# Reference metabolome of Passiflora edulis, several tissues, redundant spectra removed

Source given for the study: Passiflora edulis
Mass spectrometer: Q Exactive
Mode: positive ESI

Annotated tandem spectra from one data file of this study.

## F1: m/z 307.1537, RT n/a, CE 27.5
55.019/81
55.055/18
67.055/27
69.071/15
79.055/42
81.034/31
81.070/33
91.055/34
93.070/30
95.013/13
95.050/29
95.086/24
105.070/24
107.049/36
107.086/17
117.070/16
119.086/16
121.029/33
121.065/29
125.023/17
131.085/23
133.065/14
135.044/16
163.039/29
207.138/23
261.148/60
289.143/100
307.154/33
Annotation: The ion is C17H23O5+. (p = 1.00).
Fragment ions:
  55.019 = C3H3O+
  55.055 = C4H7+
  67.055 = C5H7+
  69.071 = C5H9+
  79.055 = C6H7+
  81.034 = C5H5O+
  81.070 = C6H9+
  91.055 = C7H7+
  93.070 = C7H9+
  95.013 = C5H3O2+
  95.050 = C6H7O+
  95.086 = C7H11+
  105.070 = C8H9+
  107.049 = C7H7O+
  107.086 = C8H11+
  117.070 = C9H9+
  119.086 = C9H11+
  121.029 = C7H5O2+
  121.065 = C8H9O+
  125.023 = C6H5O3+
  131.085 = C10H11+
  133.065 = C9H9O+
  135.044 = C8H7O2+
  163.039 = C9H7O3+
  207.138 = C13H19O2+
  261.148 = C16H21O3+ (CH2O2 lost)
  289.143 = C17H21O4+ (H2O lost)
  307.154 = C17H23O5+ precursor

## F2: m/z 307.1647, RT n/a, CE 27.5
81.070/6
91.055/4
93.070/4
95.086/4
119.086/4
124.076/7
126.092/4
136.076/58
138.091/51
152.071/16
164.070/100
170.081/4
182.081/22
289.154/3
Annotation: Ion formula probably C16H23N2O4+. (p = 0.72).
Fragment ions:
  81.070 = C6H9+
  124.076 = C7H10NO+
  126.092 = C7H12NO+
  136.076 = C8H10NO+
  138.091 = C8H12NO+
  152.071 = C8H10NO2+
  164.070 = C9H10NO2+
  170.081 = C8H12NO3+
  182.081 = C9H12NO3+

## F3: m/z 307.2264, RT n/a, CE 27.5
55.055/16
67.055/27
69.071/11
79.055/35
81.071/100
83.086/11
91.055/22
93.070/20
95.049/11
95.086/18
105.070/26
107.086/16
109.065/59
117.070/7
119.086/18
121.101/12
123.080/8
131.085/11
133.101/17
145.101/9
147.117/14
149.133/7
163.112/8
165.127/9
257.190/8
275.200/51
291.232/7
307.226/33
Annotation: The ion is C19H31O3+. (p = 1.00).
Fragment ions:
  55.055 = C4H7+
  67.055 = C5H7+
  69.071 = C5H9+
  79.055 = C6H7+
  81.071 = C6H9+
  83.086 = C6H11+
  91.055 = C7H7+
  93.070 = C7H9+
  95.049 = C6H7O+
  95.086 = C7H11+
  105.070 = C8H9+
  107.086 = C8H11+
  109.065 = C7H9O+
  117.070 = C9H9+
  119.086 = C9H11+
  121.101 = C9H13+
  123.080 = C8H11O+
  131.085 = C10H11+
  133.101 = C10H13+
  145.101 = C11H13+
  147.117 = C11H15+
  149.133 = C11H17+
  163.112 = C11H15O+
  165.127 = C11H17O+
  257.190 = C18H25O+ (CH6O2 lost)
  275.200 = C18H27O2+ (CH4O lost)
  307.226 = C19H31O3+ precursor

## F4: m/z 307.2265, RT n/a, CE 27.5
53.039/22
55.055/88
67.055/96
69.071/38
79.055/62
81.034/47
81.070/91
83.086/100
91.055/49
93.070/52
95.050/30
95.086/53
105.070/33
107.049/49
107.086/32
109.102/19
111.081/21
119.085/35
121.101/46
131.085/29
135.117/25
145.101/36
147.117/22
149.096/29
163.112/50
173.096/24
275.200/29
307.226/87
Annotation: The ion is C19H31O3+. (p = 1.00).
Fragment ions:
  53.039 = C4H5+
  55.055 = C4H7+
  67.055 = C5H7+
  69.071 = C5H9+
  79.055 = C6H7+
  81.034 = C5H5O+
  81.070 = C6H9+
  83.086 = C6H11+
  91.055 = C7H7+
  93.070 = C7H9+
  95.050 = C6H7O+
  95.086 = C7H11+
  105.070 = C8H9+
  107.049 = C7H7O+
  107.086 = C8H11+
  109.102 = C8H13+
  111.081 = C7H11O+
  119.085 = C9H11+
  121.101 = C9H13+
  131.085 = C10H11+
  135.117 = C10H15+
  145.101 = C11H13+
  147.117 = C11H15+
  149.096 = C10H13O+
  163.112 = C11H15O+
  307.226 = C19H31O3+ precursor

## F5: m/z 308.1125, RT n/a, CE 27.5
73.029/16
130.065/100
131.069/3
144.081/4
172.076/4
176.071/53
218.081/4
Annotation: Likely formula C15H17NO6 ([M+H]+, ion C15H18NO6+). (p = 0.99).
Fragment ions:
  73.029 = C3H5O2+
  130.065 = C9H8N+
  172.076 = C11H10NO+
  176.071 = C10H10NO2+

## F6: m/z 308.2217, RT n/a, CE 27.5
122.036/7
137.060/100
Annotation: Level 2: Dihydrocapsaicin | C18H29NO3 | [M+H]+ | COc1cc(CNC(=O)CCCCCCC(C)C)ccc1O Alternative with the same formula: n-vanillyldecanamide (CCCCCCCCCC(=O)NCc1ccc(O)c(OC)c1).
Fragment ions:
  137.060 = C8H9O2+

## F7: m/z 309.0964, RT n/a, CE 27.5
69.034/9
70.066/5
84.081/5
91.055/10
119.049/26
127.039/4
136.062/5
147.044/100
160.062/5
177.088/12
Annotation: The ion is C15H17O7+. (p = 1.00).
Fragment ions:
  69.034 = C4H5O+
  91.055 = C7H7+
  119.049 = C8H7O+
  147.044 = C9H7O2+

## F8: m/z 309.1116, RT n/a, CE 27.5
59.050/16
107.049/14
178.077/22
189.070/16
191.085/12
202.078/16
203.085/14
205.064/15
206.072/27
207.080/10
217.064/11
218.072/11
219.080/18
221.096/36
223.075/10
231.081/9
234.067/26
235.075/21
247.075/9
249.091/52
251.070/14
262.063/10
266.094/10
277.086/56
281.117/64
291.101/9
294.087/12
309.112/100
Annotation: The ion is C19H17O4+. (p = 0.99).
Fragment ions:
  59.050 = C3H7O+
  107.049 = C7H7O+
  178.077 = C14H10+•
  189.070 = C15H9+
  191.085 = C15H11+
  202.078 = C16H10+•
  203.085 = C16H11+
  205.064 = C15H9O+
  206.072 = C15H10O+•
  207.080 = C15H11O+
  217.064 = C16H9O+ (C3H8O3 lost)
  218.072 = C16H10O+•
  219.080 = C16H11O+ (C3H6O3 lost)
  221.096 = C16H13O+ (C3H4O3 lost)
  223.075 = C15H11O2+ (C4H6O2 lost)
  231.081 = C17H11O+ (C2H6O3 lost)
  234.067 = C16H10O2+•
  235.075 = C16H11O2+ (C3H6O2 lost)
  247.075 = C17H11O2+ (C2H6O2 lost)
  249.091 = C17H13O2+ (C2H4O2 lost)
  251.070 = C16H11O3+ (C3H6O lost)
  262.063 = C17H10O3+•
  266.094 = C17H14O3+•
  277.086 = C18H13O3+ (CH4O lost)
  281.117 = C18H17O3+ (CO lost)
  309.112 = C19H17O4+ precursor

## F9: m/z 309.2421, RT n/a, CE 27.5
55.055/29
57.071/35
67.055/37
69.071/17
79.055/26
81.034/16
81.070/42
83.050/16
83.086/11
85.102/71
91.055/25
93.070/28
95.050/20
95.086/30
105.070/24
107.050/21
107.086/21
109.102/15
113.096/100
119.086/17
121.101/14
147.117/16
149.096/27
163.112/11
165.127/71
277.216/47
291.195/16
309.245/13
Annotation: The ion is C19H33O3+. (p = 1.00).
Fragment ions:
  55.055 = C4H7+
  57.071 = C4H9+
  67.055 = C5H7+
  69.071 = C5H9+
  79.055 = C6H7+
  81.034 = C5H5O+
  81.070 = C6H9+
  83.050 = C5H7O+
  83.086 = C6H11+
  85.102 = C6H13+
  91.055 = C7H7+
  93.070 = C7H9+
  95.050 = C6H7O+
  95.086 = C7H11+
  105.070 = C8H9+
  107.050 = C7H7O+
  107.086 = C8H11+
  109.102 = C8H13+
  113.096 = C7H13O+
  119.086 = C9H11+
  121.101 = C9H13+
  147.117 = C11H15+
  149.096 = C10H13O+
  163.112 = C11H15O+
  165.127 = C11H17O+
  277.216 = C18H29O2+ (CH4O lost)
  309.245 = C19H33O3+ precursor

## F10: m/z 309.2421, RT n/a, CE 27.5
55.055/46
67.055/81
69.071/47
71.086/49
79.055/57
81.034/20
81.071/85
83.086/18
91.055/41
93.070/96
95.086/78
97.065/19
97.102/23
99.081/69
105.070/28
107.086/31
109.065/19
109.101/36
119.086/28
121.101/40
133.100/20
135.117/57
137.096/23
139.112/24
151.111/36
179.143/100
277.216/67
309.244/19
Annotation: The ion is C19H33O3+. (p = 1.00).
Fragment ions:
  55.055 = C4H7+
  67.055 = C5H7+
  69.071 = C5H9+
  71.086 = C5H11+
  79.055 = C6H7+
  81.034 = C5H5O+
  81.071 = C6H9+
  83.086 = C6H11+
  91.055 = C7H7+
  93.070 = C7H9+
  95.086 = C7H11+
  97.065 = C6H9O+
  97.102 = C7H13+
  99.081 = C6H11O+
  105.070 = C8H9+
  107.086 = C8H11+
  109.065 = C7H9O+
  109.101 = C8H13+
  119.086 = C9H11+
  121.101 = C9H13+
  133.100 = C10H13+
  135.117 = C10H15+
  137.096 = C9H13O+
  139.112 = C9H15O+
  151.111 = C10H15O+
  179.143 = C12H19O+
  277.216 = C18H29O2+ (CH4O lost)
  309.244 = C19H33O3+ precursor

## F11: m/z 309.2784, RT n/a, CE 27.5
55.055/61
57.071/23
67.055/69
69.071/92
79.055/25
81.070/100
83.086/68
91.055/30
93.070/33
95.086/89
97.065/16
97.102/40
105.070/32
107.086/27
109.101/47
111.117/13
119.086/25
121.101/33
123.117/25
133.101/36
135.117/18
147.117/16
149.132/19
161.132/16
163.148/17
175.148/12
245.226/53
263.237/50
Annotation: The ion is C20H37O2+. (p = 1.00).
Fragment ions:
  55.055 = C4H7+
  57.071 = C4H9+
  67.055 = C5H7+
  69.071 = C5H9+
  79.055 = C6H7+
  81.070 = C6H9+
  83.086 = C6H11+
  91.055 = C7H7+
  93.070 = C7H9+
  95.086 = C7H11+
  97.065 = C6H9O+
  97.102 = C7H13+
  105.070 = C8H9+
  107.086 = C8H11+
  109.101 = C8H13+
  111.117 = C8H15+
  119.086 = C9H11+
  121.101 = C9H13+
  123.117 = C9H15+
  133.101 = C10H13+
  135.117 = C10H15+
  147.117 = C11H15+
  149.132 = C11H17+
  161.132 = C12H17+
  163.148 = C12H19+
  245.226 = C18H29+ (C2H8O2 lost)
  263.237 = C18H31O+ (C2H6O lost)

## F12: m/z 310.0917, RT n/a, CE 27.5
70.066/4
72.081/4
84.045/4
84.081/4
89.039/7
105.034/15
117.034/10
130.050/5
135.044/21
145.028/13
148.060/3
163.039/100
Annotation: The ion is C14H16NO7+. (p = 1.00).
Fragment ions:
  70.066 = C4H8N+
  84.045 = C4H6NO+
  89.039 = C7H5+
  105.034 = C7H5O+
  117.034 = C8H5O+
  130.050 = C5H8NO3+
  135.044 = C8H7O2+
  145.028 = C9H5O2+
  163.039 = C9H7O3+

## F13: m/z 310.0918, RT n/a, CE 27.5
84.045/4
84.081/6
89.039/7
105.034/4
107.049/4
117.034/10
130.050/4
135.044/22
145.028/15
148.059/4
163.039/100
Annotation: The ion is C14H16NO7+. (p = 1.00).
Fragment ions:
  84.045 = C4H6NO+
  84.081 = C5H10N+
  89.039 = C7H5+
  117.034 = C8H5O+
  130.050 = C5H8NO3+
  135.044 = C8H7O2+
  145.028 = C9H5O2+
  163.039 = C9H7O3+

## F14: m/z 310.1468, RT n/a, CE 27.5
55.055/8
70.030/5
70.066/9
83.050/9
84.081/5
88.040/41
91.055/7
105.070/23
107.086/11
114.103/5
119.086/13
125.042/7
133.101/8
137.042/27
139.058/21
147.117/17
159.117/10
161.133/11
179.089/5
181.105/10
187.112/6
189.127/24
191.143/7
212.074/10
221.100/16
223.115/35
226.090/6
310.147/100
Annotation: The ion is C16H24NO3S+. (p = 0.97).
Fragment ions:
  55.055 = C4H7+
  70.030 = C3H4NO+
  70.066 = C4H8N+
  83.050 = C5H7O+
  84.081 = C5H10N+
  88.040 = C3H6NO2+
  91.055 = C7H7+
  105.070 = C8H9+
  107.086 = C8H11+
  119.086 = C9H11+
  125.042 = C7H9S+
  133.101 = C10H13+
  137.042 = C8H9S+
  139.058 = C8H11S+
  147.117 = C11H15+
  159.117 = C12H15+
  161.133 = C12H17+
  179.089 = C11H15S+
  181.105 = C11H17S+
  187.112 = C13H15O+
  189.127 = C13H17O+
  191.143 = C13H19O+
  212.074 = C10H14NO2S+ (C6H10O lost)
  221.100 = C13H17OS+ (C3H7NO2 lost)
  223.115 = C13H19OS+ (C3H5NO2 lost)
  226.090 = C11H16NO2S+ (C5H8O lost)
  310.147 = C16H24NO3S+ precursor

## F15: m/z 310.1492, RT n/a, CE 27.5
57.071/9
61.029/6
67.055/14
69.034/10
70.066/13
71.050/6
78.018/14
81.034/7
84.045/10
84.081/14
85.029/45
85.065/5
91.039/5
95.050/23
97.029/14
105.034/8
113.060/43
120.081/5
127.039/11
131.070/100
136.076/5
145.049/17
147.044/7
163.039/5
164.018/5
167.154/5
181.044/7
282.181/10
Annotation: The ion is C12H24NO8+. (p = 1.00).
Fragment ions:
  57.071 = C4H9+
  61.029 = C2H5O2+
  67.055 = C5H7+
  69.034 = C4H5O+
  71.050 = C4H7O+
  81.034 = C5H5O+
  85.029 = C4H5O2+
  85.065 = C5H9O+
  91.039 = C3H7O3+
  95.050 = C6H7O+
  97.029 = C5H5O2+
  105.034 = C7H5O+
  113.060 = C6H9O2+
  127.039 = C6H7O3+
  131.070 = C6H11O3+
  145.049 = C6H9O4+
  147.044 = C9H7O2+
  163.039 = C9H7O3+

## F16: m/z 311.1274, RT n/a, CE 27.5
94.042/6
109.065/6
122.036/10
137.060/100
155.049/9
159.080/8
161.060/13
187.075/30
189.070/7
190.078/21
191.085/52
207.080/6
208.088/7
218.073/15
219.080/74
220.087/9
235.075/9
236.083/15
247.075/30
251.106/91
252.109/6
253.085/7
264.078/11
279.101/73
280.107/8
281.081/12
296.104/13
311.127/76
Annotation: The ion is C19H19O4+. (p = 1.00).
Fragment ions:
  109.065 = C7H9O+
  137.060 = C8H9O2+
  155.049 = C11H7O+
  159.080 = C11H11O+
  161.060 = C10H9O2+
  187.075 = C12H11O2+
  189.070 = C15H9+
  190.078 = C15H10+•
  191.085 = C15H11+
  207.080 = C15H11O+
  218.073 = C16H10O+•
  219.080 = C16H11O+ (C3H8O3 lost)
  235.075 = C16H11O2+ (C3H8O2 lost)
  236.083 = C16H12O2+•
  247.075 = C17H11O2+ (C2H8O2 lost)
  251.106 = C17H15O2+ (C2H4O2 lost)
  264.078 = C17H12O3+•
  279.101 = C18H15O3+ (CH4O lost)
  281.081 = C17H13O4+ (C2H6 lost)
  311.127 = C19H19O4+ precursor

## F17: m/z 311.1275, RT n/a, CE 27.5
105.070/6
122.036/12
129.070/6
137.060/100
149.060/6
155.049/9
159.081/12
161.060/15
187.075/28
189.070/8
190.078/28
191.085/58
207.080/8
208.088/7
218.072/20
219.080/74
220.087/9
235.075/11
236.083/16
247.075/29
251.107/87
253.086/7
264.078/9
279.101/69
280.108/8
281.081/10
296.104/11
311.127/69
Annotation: The ion is C19H19O4+. (p = 1.00).
Fragment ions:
  105.070 = C8H9+
  122.036 = C7H6O2+•
  129.070 = C10H9+
  137.060 = C8H9O2+
  149.060 = C9H9O2+
  155.049 = C11H7O+
  159.081 = C11H11O+
  161.060 = C10H9O2+
  187.075 = C12H11O2+
  189.070 = C15H9+
  190.078 = C15H10+•
  191.085 = C15H11+
  207.080 = C15H11O+
  218.072 = C16H10O+•
  219.080 = C16H11O+ (C3H8O3 lost)
  235.075 = C16H11O2+ (C3H8O2 lost)
  236.083 = C16H12O2+•
  247.075 = C17H11O2+ (C2H8O2 lost)
  251.107 = C17H15O2+ (C2H4O2 lost)
  253.086 = C16H13O3+ (C3H6O lost)
  279.101 = C18H15O3+ (CH4O lost)
  281.081 = C17H13O4+ (C2H6 lost)
  296.104 = C18H16O4+•
  311.127 = C19H19O4+ precursor

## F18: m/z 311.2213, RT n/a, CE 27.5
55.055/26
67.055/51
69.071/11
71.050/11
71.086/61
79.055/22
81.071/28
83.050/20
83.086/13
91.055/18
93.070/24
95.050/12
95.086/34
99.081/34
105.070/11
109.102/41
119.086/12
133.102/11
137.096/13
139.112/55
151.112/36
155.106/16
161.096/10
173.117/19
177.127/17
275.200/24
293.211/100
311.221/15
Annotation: The ion is C18H31O4+. (p = 1.00).
Fragment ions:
  55.055 = C4H7+
  67.055 = C5H7+
  69.071 = C5H9+
  71.050 = C4H7O+
  71.086 = C5H11+
  79.055 = C6H7+
  81.071 = C6H9+
  83.050 = C5H7O+
  83.086 = C6H11+
  91.055 = C7H7+
  93.070 = C7H9+
  95.050 = C6H7O+
  95.086 = C7H11+
  99.081 = C6H11O+
  105.070 = C8H9+
  109.102 = C8H13+
  119.086 = C9H11+
  133.102 = C10H13+
  137.096 = C9H13O+
  139.112 = C9H15O+
  151.112 = C10H15O+
  155.106 = C9H15O2+
  161.096 = C11H13O+
  173.117 = C9H17O3+
  177.127 = C12H17O+
  275.200 = C18H27O2+ (2 H2O lost)
  293.211 = C18H29O3+ (H2O lost)
  311.221 = C18H31O4+ precursor

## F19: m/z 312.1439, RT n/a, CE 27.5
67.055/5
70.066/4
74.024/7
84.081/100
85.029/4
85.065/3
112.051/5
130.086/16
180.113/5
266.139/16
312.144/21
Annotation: Likely formula C15H21NO6 ([M+H]+, ion C15H22NO6+). (p = 0.91).
Fragment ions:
  67.055 = C5H7+
  74.024 = C2H4NO2+
  84.081 = C5H10N+
  130.086 = C6H12NO2+
  266.139 = C14H20NO4+ (CH2O2 lost)
  312.144 = C15H22NO6+ precursor

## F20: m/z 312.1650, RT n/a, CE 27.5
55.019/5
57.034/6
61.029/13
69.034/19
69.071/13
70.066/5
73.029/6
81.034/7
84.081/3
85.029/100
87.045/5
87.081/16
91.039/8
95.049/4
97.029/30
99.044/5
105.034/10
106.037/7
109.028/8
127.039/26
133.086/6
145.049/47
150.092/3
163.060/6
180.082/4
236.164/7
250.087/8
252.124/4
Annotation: Likely formula C12H22O8 ([M+NH4]+, ion C12H26NO8+). (p = 0.95).
Fragment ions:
  55.019 = C3H3O+
  57.034 = C3H5O+
  61.029 = C2H5O2+
  69.034 = C4H5O+
  69.071 = C5H9+
  73.029 = C3H5O2+
  81.034 = C5H5O+
  85.029 = C4H5O2+
  87.045 = C4H7O2+
  87.081 = C5H11O+
  91.039 = C3H7O3+
  97.029 = C5H5O2+
  99.044 = C5H7O2+
  105.034 = C7H5O+
  109.028 = C6H5O2+
  127.039 = C6H7O3+
  133.086 = C6H13O3+
  145.049 = C6H9O4+
  163.060 = C6H11O5+

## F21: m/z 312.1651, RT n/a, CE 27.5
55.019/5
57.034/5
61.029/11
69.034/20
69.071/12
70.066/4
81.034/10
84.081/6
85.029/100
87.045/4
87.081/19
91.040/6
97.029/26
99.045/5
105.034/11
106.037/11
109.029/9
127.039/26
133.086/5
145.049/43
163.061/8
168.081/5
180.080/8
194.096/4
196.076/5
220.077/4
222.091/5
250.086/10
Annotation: Likely formula C12H22O8 ([M+NH4]+, ion C12H26NO8+). (p = 0.94).
Fragment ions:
  55.019 = C3H3O+
  57.034 = C3H5O+
  61.029 = C2H5O2+
  69.034 = C4H5O+
  69.071 = C5H9+
  81.034 = C5H5O+
  85.029 = C4H5O2+
  87.081 = C5H11O+
  91.040 = C3H7O3+
  97.029 = C5H5O2+
  99.045 = C5H7O2+
  105.034 = C7H5O+
  109.029 = C6H5O2+
  127.039 = C6H7O3+
  133.086 = C6H13O3+
  145.049 = C6H9O4+
  163.061 = C6H11O5+
  168.081 = C12H10N+

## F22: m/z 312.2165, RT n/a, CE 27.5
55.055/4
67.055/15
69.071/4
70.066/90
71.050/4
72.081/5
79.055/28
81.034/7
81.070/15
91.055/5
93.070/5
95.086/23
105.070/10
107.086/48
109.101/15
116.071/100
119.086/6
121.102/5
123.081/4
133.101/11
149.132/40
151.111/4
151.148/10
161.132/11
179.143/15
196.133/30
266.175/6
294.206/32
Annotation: Likely formula C17H29NO4 ([M+H]+, ion C17H30NO4+). (p = 0.92).
Fragment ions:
  67.055 = C5H7+
  70.066 = C4H8N+
  72.081 = C4H10N+
  79.055 = C6H7+
  81.034 = C5H5O+
  81.070 = C6H9+
  91.055 = C7H7+
  93.070 = C7H9+
  95.086 = C7H11+
  105.070 = C8H9+
  107.086 = C8H11+
  109.101 = C8H13+
  116.071 = C5H10NO2+
  119.086 = C9H11+
  121.102 = C9H13+
  133.101 = C10H13+
  149.132 = C11H17+
  151.111 = C10H15O+
  151.148 = C11H19+
  161.132 = C12H17+
  179.143 = C12H19O+
  196.133 = C11H18NO2+
  266.175 = C15H24NO3+ (C2H6O lost)
  294.206 = C17H28NO3+ (H2O lost)
